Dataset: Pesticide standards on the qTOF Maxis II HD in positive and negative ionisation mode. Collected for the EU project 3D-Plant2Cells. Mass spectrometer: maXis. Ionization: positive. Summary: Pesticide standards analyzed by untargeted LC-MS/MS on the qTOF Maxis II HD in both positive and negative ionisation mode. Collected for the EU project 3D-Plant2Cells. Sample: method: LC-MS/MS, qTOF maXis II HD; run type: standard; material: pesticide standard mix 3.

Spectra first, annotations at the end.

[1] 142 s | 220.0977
[107.0492, 100] C7H7O+|[163.0760, 78] C10H11O2+|[135.0807, 75] C9H11O+|[95.0491, 16] C6H7O+|[105.0451, 11]|[91.0545, 7] C7H7+|[115.0543, 7] C9H7+|[145.0645, 6] C10H9O+|[117.0701, 6] C9H9+|[108.0525, 5]|[136.0841, 5]|[164.0799, 5]
[2] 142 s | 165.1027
[72.0439, 100] C3H6NO+|[105.0447, 22] C6H5N2+|[165.1025, 18] C9H13N2O+ (precursor)|[92.0501, 10] C6H6N+|[95.0489, 7] C6H7O+|[120.0445, 6] C7H6NO+|[77.0386, 5] C6H5+ phenyl
[3] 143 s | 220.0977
[107.0493, 100] C7H7O+|[135.0809, 71] C9H11O+|[163.0757, 61] C10H11O2+|[95.0493, 16] C6H7O+|[105.0445, 12]|[115.0536, 8] C9H7+|[91.0547, 8] C7H7+|[145.0653, 7] C10H9O+|[108.0523, 7]|[117.0703, 6] C9H9+|[136.0838, 5]|[79.0540, 4] C6H7+
[4] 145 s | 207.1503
[72.0438, 100] C3H6NO+|[207.1500, 99] C12H19N2O+ (precursor)|[165.1026, 56] C9H13N2O+|[134.0962, 23] C9H12N+|[91.0549, 22] C7H7+ benzyl/tropylium|[109.0647, 17] C7H9O+|[95.0495, 12] C6H7O+|[105.0457, 11] C6H5N2+|[162.0910, 9] C10H12NO+|[119.0720, 8]|[107.0875, 5]|[117.0688, 5]|[92.0525, 5]
[5] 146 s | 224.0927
[123.0443, 100] C7H7O2+|[95.0493, 62] C6H7O+|[105.0448, 35]|[167.0710, 15] C9H11O3+|[109.0289, 9] C6H5O2+|[77.0384, 7] C6H5+ phenyl|[124.0470, 6]|[96.0529, 4]|[81.0332, 4] C5H5O+
[6] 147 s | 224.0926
[123.0441, 100] C7H7O2+|[95.0493, 79] C6H7O+|[105.0446, 46]|[167.0711, 14] C9H11O3+|[77.0381, 10] C6H5+ phenyl|[109.0288, 7] C6H5O2+|[124.0468, 5]|[81.0330, 5] C5H5O+|[96.0526, 4]
[7] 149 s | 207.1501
[72.0438, 100] C3H6NO+|[207.1503, 80] C12H19N2O+ (precursor)|[165.1031, 47] C9H13N2O+|[134.0968, 26] C9H12N+|[91.0546, 18] C7H7+ benzyl/tropylium|[95.0489, 15] C6H7O+|[119.0721, 10]|[109.0646, 7] C7H9O+|[105.0423, 6]|[107.0836, 4]|[162.0915, 4] C10H12NO+
[8] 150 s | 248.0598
[129.0216, 100] C5H6ClN2+|[111.0553, 40] C5H7N2O+|[155.0011, 19] C6H4ClN2O+|[93.0448, 11] C5H5N2+|[137.0346, 6]|[248.0595, 4] C12H11ClN3O+ (precursor)
[9] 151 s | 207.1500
[72.0441, 100] C3H6NO+|[207.1497, 90] C12H19N2O+ (precursor)|[165.1030, 50] C9H13N2O+|[91.0547, 27] C7H7+ benzyl/tropylium|[134.0961, 24] C9H12N+|[95.0491, 16] C6H7O+|[105.0449, 14] C6H5N2+|[109.0652, 11] C7H9O+|[107.0846, 7]|[119.0720, 6]|[117.0703, 5] C9H9+|[94.0425, 5]|[162.0922, 5] C10H12NO+|[120.0449, 5] C7H6NO+
[10] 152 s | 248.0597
[129.0217, 100] C5H6ClN2+|[111.0555, 41] C5H7N2O+|[155.0015, 16] C6H4ClN2O+|[93.0451, 13] C5H5N2+|[137.0349, 7]|[248.0600, 4] C12H11ClN3O+ (precursor)
[11] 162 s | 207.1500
[207.1504, 100] C12H19N2O+ (precursor)|[72.0437, 98] C3H6NO+|[165.1030, 63] C9H13N2O+|[134.0979, 29]|[91.0549, 22] C7H7+ benzyl/tropylium|[95.0494, 21] C6H7O+|[109.0648, 17] C7H9O+|[119.0731, 10] C8H9N+•|[105.0439, 10]|[162.0917, 9] C10H12NO+|[107.0851, 7] C8H11+|[73.0468, 5]|[117.0719, 5]
[12] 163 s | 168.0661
[111.0443, 100] C6H7O2+|[93.0337, 72] C6H5O+|[109.0290, 15] C6H5O2+|[81.0303, 9]|[126.0097, 8]|[127.0176, 8]|[121.0385, 8]|[131.0024, 7]|[82.0347, 7]|[110.0319, 6]|[76.9284, 6]|[163.0374, 5]|[94.0406, 5]|[112.0435, 5]|[92.9404, 5]|[91.0423, 4]
[13] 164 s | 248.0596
[129.0217, 100] C5H6ClN2+|[111.0556, 40] C5H7N2O+|[155.0013, 17] C6H4ClN2O+|[93.0451, 13] C5H5N2+|[137.0350, 6]
[14] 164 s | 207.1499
[72.0440, 100] C3H6NO+|[207.1498, 90] C12H19N2O+ (precursor)|[165.1029, 63] C9H13N2O+|[134.0957, 28]|[91.0546, 24] C7H7+ benzyl/tropylium|[95.0491, 22] C6H7O+|[109.0657, 16] C7H9O+|[105.0445, 10] C6H5N2+|[119.0708, 8]|[107.0849, 5] C8H11+|[92.0505, 5] C6H6N+|[120.0457, 5] C7H6NO+|[162.0913, 5] C10H12NO+
[15] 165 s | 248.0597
[129.0217, 100] C5H6ClN2+|[111.0554, 40] C5H7N2O+|[155.0012, 17] C6H4ClN2O+|[93.0448, 14] C5H5N2+|[137.0350, 6]
[16] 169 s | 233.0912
[72.0439, 100] C3H6NO+|[233.0906, 84] C10H12F3N2O+ (precursor)|[137.0711, 68] C7H9N2O+|[94.0652, 67] C6H8N+|[145.0271, 31] C7H4F3+|[160.0372, 27] C7H5F3N+|[105.0447, 22] C6H5N2+|[168.0260, 14]|[140.0308, 11] C7H4F2N+|[159.9724, 11]|[188.0320, 10] C8H5F3NO+|[95.0496, 8] C6H7O+|[120.0443, 7] C7H6NO+|[173.0328, 7] C7H4F3N2+|[95.0692, 6]|[132.9616, 5]|[213.0842, 4] C10H11F2N2O+|[133.0272, 4] C6H4F3+
[17] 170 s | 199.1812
[199.1813, 100] C11H23N2O+ (precursor)|[72.0440, 99] C3H6NO+|[89.0708, 12] C3H9N2O+
[18] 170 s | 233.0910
[72.0440, 100] C3H6NO+|[233.0906, 86] C10H12F3N2O+ (precursor)|[94.0654, 61] C6H8N+|[137.0712, 58] C7H9N2O+|[145.0266, 28] C7H4F3+|[160.0381, 24] C7H5F3N+|[105.0454, 20]|[159.9722, 15]|[168.0259, 12]|[95.0491, 9] C6H7O+|[188.0316, 9] C8H5F3NO+|[140.0314, 9]|[120.0450, 8] C7H6NO+|[92.0497, 5]|[173.0319, 5] C7H4F3N2+
[19] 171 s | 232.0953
[72.0440, 100] C3H6NO+|[94.0654, 53] C6H8N+|[137.0714, 44]|[145.0264, 35] C7H6NaO2+|[160.0370, 25] C7H7NNaO2+|[105.0447, 21]|[140.0311, 14]|[168.0263, 10]|[120.0447, 9] C7H6NO+|[159.9730, 8]|[188.0305, 6]|[95.0488, 5] C6H7O+|[173.0316, 5]|[232.0960, 5] C11H15NNaO3+ (precursor)|[77.0389, 5] C6H5+
[20] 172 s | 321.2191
[119.0856, 100] C9H11+|[91.0542, 12] C7H7+ benzyl/tropylium|[117.0707, 12] C9H9+|[116.0705, 10] C5H10NO2+|[120.0894, 8]|[98.0603, 4] C5H8NO+
[21] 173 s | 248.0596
[129.0217, 100] C5H6ClN2+|[111.0555, 45] C5H7N2O+|[155.0012, 17] C6H4ClN2O+|[93.0448, 16] C5H5N2+|[137.0347, 7]
[22] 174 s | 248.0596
[129.0217, 100] C5H6ClN2+|[111.0556, 47] C5H7N2O+|[155.0013, 17] C6H4ClN2O+|[93.0450, 15] C5H5N2+|[137.0345, 6]
[23] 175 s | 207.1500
[72.0439, 100] C3H6NO+|[207.1501, 73] C12H19N2O+ (precursor)|[165.1031, 47] C9H13N2O+|[134.0972, 28] C9H12N+|[91.0545, 15] C7H7+ benzyl/tropylium|[119.0729, 10] C8H9N+•|[95.0486, 9] C6H7O+|[109.0647, 9] C7H9O+|[105.0448, 8] C6H5N2+|[162.0929, 7]|[107.0853, 6] C8H11+
[24] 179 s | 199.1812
[72.0440, 100] C3H6NO+|[199.1815, 88] C11H23N2O+ (precursor)|[89.0709, 11] C3H9N2O+
[25] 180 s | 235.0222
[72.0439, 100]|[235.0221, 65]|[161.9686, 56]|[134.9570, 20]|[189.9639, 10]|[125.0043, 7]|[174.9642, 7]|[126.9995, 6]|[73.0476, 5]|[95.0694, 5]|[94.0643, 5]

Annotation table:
1 (220.0977): Composition C12H14NO3+; not identified further. Confidence 1.00.
2 (165.1027): [M+H]+ of Fenuron (C9H12N2O); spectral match. CN(C)C(=O)Nc1ccccc1 Isomers are not excluded. Co-elutes with 4, which gives this ion as a fragment: possibly formed in the source.
3 (220.0977): Composition C12H14NO3+; not identified further. Confidence 1.00.
4 (207.1503): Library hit: Isoproturon; C12H18N2O; [M+H]+; c1cc(C(C)C)ccc1NC(=O)N(C)C.
5 (224.0927): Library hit: Dioxacarb; C11H13NO4; [M+H]+; CNC(=O)Oc1ccccc1C1OCCO1.
6 (224.0926): Level 2: Dioxacarb | C11H13NO4 | [M+H]+ | c1(OC(=O)NC)ccccc1C1OCCO1
7 (207.1501): [M+H]+ of Isoproturon (C12H18N2O); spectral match. CC(C)c1ccc(NC(=O)N(C)C)cc1
8 (248.0598): Neutral formula C12H10ClN3O ([M+H]+); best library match Forchlorfenuron, SMILES c1cnc(Cl)cc1NC(=O)Nc1ccccc1.
9 (207.1500): Isoproturon, C12H18N2O, [M+H]+, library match (level 2). SMILES CC(C)c1ccc(NC(=O)N(C)C)cc1
10 (248.0597): [M+H]+, C12H10ClN3O, O=C(Nc1ccccc1)Nc1ccnc(Cl)c1, Forchlorfenuron [level 2]
11 (207.1500): Neutral formula C12H18N2O ([M+H]+); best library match Isoproturon, SMILES CC(C)c1ccc(NC(=O)N(C)C)cc1.
12 (168.0661): Composition C8H10NO3+; not identified further. Confidence 0.99.
13 (248.0596): C12H10ClN3O, seen as [M+H]+. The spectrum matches Forchlorfenuron, O=C(Nc1ccccc1)Nc1ccnc(Cl)c1 (MSI level 2).
14 (207.1499): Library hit: Isoproturon; C12H18N2O; [M+H]+; CC(C)c1ccc(NC(=O)N(C)C)cc1.
15 (248.0597): Putatively Forchlorfenuron (C12H10ClN3O, [M+H]+): O=C(Nc1ccccc1)Nc1ccnc(Cl)c1
16 (233.0912): [M+H]+, C10H11F3N2O, CN(C)C(=O)Nc1cccc(C(F)(F)F)c1, Fluometuron [level 2]
17 (199.1812): Composition C11H23N2O+; not identified further.
18 (233.0910): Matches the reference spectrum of Fluometuron. Formula C10H11F3N2O, ion [M+H]+, structure CN(C)C(=O)Nc1cccc(C(F)(F)F)c1.
19 (232.0953): Composition C11H15NNaO3+; not identified further. Confidence 1.00.
20 (321.2191): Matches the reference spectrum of iprovalicarb. Formula C18H28N2O3, ion [M+H]+, structure CC(C)C(NC(=O)OC(C)C)C(=O)NC(C)c1ccc(C)cc1.
21 (248.0596): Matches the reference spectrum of Forchlorfenuron. Formula C12H10ClN3O, ion [M+H]+, structure O=C(Nc1ccccc1)Nc1ccnc(Cl)c1.
22 (248.0596): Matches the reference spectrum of Forchlorfenuron. Formula C12H10ClN3O, ion [M+H]+, structure O=C(Nc1ccccc1)Nc1ccnc(Cl)c1. No standard was run, so an isomer is possible.
23 (207.1500): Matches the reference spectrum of Isoproturon. Formula C12H18N2O, ion [M+H]+, structure CC(C)c1ccc(NC(=O)N(C)C)cc1.
24 (199.1812): Ion C11H23N2O+, likely [M+H]+ of C11H22N2O; structure open.
Chance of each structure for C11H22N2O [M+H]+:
  Cycluron, CN(C)C(=O)NC1CCCCCCC1: 19%
  none of these: 81%
25 (235.0222): No confident match or formula.
